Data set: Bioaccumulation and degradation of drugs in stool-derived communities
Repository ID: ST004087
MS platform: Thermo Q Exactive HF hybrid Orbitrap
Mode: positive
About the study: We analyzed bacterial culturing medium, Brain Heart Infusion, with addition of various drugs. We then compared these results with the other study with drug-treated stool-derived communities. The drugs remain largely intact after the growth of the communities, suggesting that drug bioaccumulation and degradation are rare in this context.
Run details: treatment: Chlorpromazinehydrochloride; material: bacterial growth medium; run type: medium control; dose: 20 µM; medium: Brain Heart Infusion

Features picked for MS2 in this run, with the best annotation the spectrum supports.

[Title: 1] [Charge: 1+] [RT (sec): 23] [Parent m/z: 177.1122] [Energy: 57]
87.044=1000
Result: Ion C8H17O4+, likely [M+H]+ of C8H16O4; structure open. Estimated probability 0.99.
Fragment ions: 87.044: C4H7O2+
Possible structures for C8H16O4 [M+H]+ (probability): 2-(2-ethoxyethoxy)ethyl acetate, CCOCCOCCOC(C)=O: 46% | none of these: 54%

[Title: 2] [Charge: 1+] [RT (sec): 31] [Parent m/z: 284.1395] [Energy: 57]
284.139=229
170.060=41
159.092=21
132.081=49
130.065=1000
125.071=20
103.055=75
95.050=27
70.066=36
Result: Level 2: cyclo(L-Trp-L-Pro) | C16H17N3O2 | [M+H]+ | O=C1NC(Cc2c[nH]c3ccccc23)C(=O)N2CCCC12 No standard was run, so an isomer is possible. Belongs to Organic acids and derivatives > Carboxylic acids and derivatives.
Fragment ions: 70.066: C4H8N+ pyrrolinium (proline/pyrrolidine immonium) | 103.055: C8H7+ | 130.065: C9H8N+ indolylmethyl (quinolinium) | 132.081: C9H10N+ (piece *Cc1c[nH]c2ccccc12) | 159.092: C10H11N2+ tryptophan immonium | 170.060: C11H8NO+ | 284.139: precursor

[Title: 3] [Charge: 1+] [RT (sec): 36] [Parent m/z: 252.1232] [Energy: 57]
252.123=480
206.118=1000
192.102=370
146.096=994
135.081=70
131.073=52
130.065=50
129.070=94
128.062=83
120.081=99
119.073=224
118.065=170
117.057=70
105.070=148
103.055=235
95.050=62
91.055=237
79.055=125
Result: Ion C13H18NO4+, likely [M+H]+ of C13H17NO4; structure open. Likely class: Carboxylic acids and derivatives. Estimated probability 0.96.
Fragment ions: 79.055: C6H7+ | 91.055: C7H7+ | 95.050: C6H7O+ | 103.055: C8H7+ | 105.070: C8H9+ | 118.065: C8H8N+ | 119.073: C8H9N+• | 120.081: C8H10N+ | 129.070: C10H9+ | 130.065: C9H8N+ | 135.081: C9H11O+ | 146.096: C10H12N+ | 192.102: C11H14NO2+ | 206.118: C12H16NO2+ | 252.123: precursor
Possible structures for C13H17NO4 [M+H]+ (probability): COC(=O)C(C)NC(Cc1ccccc1)C(=O)O (in silico): 10% | 1-methyl hydrogen 3-phenyl-2(s),2'(s)-iminodipropionate, COC(=O)C(Cc1ccccc1)NC(C)C(=O)O: 8% | CC(CC(=O)O)NC(Cc1ccccc1)C(=O)O (in silico): 4% | none of these: 78%

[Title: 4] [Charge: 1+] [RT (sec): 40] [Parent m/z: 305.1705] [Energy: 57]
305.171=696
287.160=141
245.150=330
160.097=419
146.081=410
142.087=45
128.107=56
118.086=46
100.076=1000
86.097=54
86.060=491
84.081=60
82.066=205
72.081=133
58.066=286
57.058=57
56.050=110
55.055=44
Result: Ion C13H25N2O6+, likely [M+H]+ of C13H24N2O6; structure open. Likely class: Carboxylic acids and derivatives. Estimated probability 0.85.
Fragment ions: 55.055: C4H7+ | 56.050: C3H6N+ | 58.066: C3H8N+ | 72.081: C4H10N+ | 82.066: C5H8N+ | 84.081: C5H10N+ | 86.060: C4H8NO+ | 86.097: C5H12N+ | 100.076: C5H10NO+ | 118.086: C5H12NO2+ | 128.107: C7H14NO+ | 142.087: C7H12NO2+ | 146.081: C6H12NO3+ | 160.097: C7H14NO3+ | 245.150: C11H21N2O4+ | 287.160: C13H23N2O5+ | 305.171: precursor

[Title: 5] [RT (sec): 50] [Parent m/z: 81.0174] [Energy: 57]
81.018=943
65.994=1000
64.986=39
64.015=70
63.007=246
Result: No confident match or formula.

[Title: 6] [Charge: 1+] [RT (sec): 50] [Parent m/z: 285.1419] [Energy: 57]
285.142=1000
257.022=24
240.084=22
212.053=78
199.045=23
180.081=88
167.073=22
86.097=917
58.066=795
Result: Ion C17H21N2S+, likely [M+H]+ of C17H20N2S; structure open. Estimated probability 0.98.
Fragment ions: 58.066: C3H8N+ | 86.097: C5H12N+ | 180.081: C13H10N+ | 212.053: C13H10NS+ | 285.142: precursor
Possible structures for C17H20N2S [M+H]+ (probability): promazine, CN(C)CCCN1c2ccccc2Sc2ccccc21: 26% | none of these: 74%

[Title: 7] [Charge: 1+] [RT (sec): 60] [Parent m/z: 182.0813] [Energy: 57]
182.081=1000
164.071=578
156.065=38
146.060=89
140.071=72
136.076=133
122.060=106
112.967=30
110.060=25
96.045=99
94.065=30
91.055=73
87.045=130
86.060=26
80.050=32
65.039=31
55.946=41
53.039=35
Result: Ion C9H12NO3+, likely [M+H]+ of C9H11NO3; structure open. Estimated probability 0.82.
Fragment ions: 53.039: C4H5+ | 65.039: C5H5+ | 80.050: C5H6N+ | 86.060: C4H8NO+ | 87.045: C4H7O2+ | 91.055: C7H7+ | 94.065: C6H8N+ | 96.045: C5H6NO+ | 110.060: C6H8NO+ | 122.060: C7H8NO+ | 136.076: C8H10NO+ | 140.071: C7H10NO2+ | 146.060: C9H8NO+ | 156.065: C7H10NO3+ | 164.071: C9H10NO2+ | 182.081: precursor

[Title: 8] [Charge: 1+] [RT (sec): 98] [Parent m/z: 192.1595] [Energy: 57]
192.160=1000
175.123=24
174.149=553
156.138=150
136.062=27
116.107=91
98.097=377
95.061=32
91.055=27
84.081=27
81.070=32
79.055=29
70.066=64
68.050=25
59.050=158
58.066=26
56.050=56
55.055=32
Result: Level 3: C9H21NO3 | [M+H]+ | Triisopropanolamine or isomer | CC(O)CN(CC(C)O)CC(C)O.
Fragment ions: 55.055: C4H7+ | 56.050: C3H6N+ | 58.066: C3H8N+ | 59.050: C3H7O+ | 68.050: C4H6N+ | 70.066: C4H8N+ | 79.055: C6H7+ | 81.070: C6H9+ | 98.097: C6H12N+ | 116.107: C6H14NO+ | 156.138: C9H18NO+ | 174.149: C9H20NO2+ | 192.160: precursor

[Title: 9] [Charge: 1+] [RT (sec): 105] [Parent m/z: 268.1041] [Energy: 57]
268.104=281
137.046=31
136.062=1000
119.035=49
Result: Composition C10H14N5O4+; not identified further. Estimated probability 1.00.
Fragment ions: 119.035: C5H3N4+ | 136.062: C5H6N5+ | 268.104: precursor

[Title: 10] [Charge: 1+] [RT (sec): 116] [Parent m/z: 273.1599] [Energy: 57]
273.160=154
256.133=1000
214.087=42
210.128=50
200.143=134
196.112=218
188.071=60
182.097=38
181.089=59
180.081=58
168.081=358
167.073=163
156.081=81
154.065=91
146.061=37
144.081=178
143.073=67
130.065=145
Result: Ion C16H21N2O2+, likely [M+H]+ of C16H20N2O2; structure open. Estimated probability 0.95.
Fragment ions: 130.065: C9H8N+ | 144.081: C10H10N+ | 154.065: C11H8N+ | 156.081: C11H10N+ | 167.073: C12H9N+• | 168.081: C12H10N+ | 180.081: C13H10N+ | 188.071: C11H10NO2+ | 196.112: C14H14N+ | 200.143: C14H18N+ | 210.128: C15H16N+ | 214.087: C13H12NO2+ | 256.133: C16H18NO2+ | 273.160: precursor
Possible structures for C16H20N2O2 [M+H]+ (probability): CC(C)CC1NC(C(=O)O)Cc2c1[nH]c1ccccc21: 25% | CCCCC1NC(C(=O)O)Cc2c1[nH]c1ccccc21: 6% | CC(C)=CCc1[nH]c2ccccc2c1CC(N)C(=O)O: 4% | none of these: 65%

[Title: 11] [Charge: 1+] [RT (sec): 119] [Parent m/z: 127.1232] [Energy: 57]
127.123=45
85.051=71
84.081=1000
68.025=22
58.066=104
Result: Ion C7H15N2+, likely [M+H]+ of C7H14N2; structure open. Estimated probability 0.73.
Fragment ions: 58.066: C3H8N+ | 84.081: C5H10N+ | 127.123: precursor

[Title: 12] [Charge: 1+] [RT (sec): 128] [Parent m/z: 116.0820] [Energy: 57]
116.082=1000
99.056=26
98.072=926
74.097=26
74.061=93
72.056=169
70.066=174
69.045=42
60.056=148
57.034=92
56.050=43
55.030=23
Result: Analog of 3-Guanidinopropionic acid (N=C(N)NCCC(=O)O); mass difference -15.9949, -O. Formula C4H9N3O, [M+H]+. The link is tentative.
Fragment ions: 56.050: C3H6N+ | 57.034: C3H5O+ | 74.061: C3H8NO+ | 98.072: C4H8N3+ | 99.056: C4H7N2O+ | 116.082: precursor

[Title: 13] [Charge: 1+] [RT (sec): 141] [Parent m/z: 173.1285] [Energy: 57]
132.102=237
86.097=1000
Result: Composition C8H17N2O2+; not identified further. Likely class: Carboxylic acids and derivatives. May be an in-source fragment. Estimated probability 1.00.
Fragment ions: 86.097: C5H12N+ | 132.102: C6H14NO2+
